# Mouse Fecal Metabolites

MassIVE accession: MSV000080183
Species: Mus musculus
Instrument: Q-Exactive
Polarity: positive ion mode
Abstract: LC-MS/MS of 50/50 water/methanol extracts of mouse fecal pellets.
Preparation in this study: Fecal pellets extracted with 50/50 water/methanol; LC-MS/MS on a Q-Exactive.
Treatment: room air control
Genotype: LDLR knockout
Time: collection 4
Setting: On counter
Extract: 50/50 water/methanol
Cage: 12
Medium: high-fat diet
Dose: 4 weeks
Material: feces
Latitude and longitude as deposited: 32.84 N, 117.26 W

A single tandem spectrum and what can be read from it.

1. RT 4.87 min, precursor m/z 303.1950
>10%: 69.0702 [C5H9+]; 81.0700 [C6H9+]; 83.0856 [C6H11+]; 95.0855 [C7H11+]; 97.1011 [C7H13+]; 109.1012 [C8H13+ loss of C11H14O3]; 121.1012; 123.1169 [C9H15+ loss of C10H12O3]; 137.0963 [C9H13O+ loss of C10H14O2]; 139.1120 [C9H15O+ loss of C10H12O2]; 149.0961 [C10H13O+ loss of C9H14O2]; 257.1897 [C18H25O+ loss of CH2O2]; 303.1945 [precursor] | <10%: 55.0547 [C4H7+]; 57.0704 [C4H9+]; 67.0545 [C5H7+]; 93.0699 [C7H9+]; 105.0699 [C8H9+ loss of C11H18O3]; 107.0854 [C8H11+ loss of C11H16O3]; 111.1169 [C8H15+ loss of C11H12O3]; 119.0857 [C9H11+ loss of C10H16O3]; 123.0805 [C8H11O+ loss of C11H16O2]; 131.0857 [C10H11+ loss of C9H16O3]; 133.1012 [C10H13+ loss of C9H14O3]; 135.1170 [C10H15+ loss of C9H12O3]; 145.1013 [C11H13+ loss of C8H14O3]; 147.1169 [C11H15+ loss of C8H12O3]; 163.1116 [C11H15O+ loss of C8H12O2]; 165.0911 [C10H13O2+ loss of C9H14O]; 167.1066 [C10H15O2+ loss of C9H12O]; 175.1143; 180.1045; 239.1792 [C18H23+ loss of CH2O2 + H2O]; 256.2135; 258.1931; 285.1883
Which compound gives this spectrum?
Ion formula C19H27O3+; adduct and structure open. Confidence 1.00.
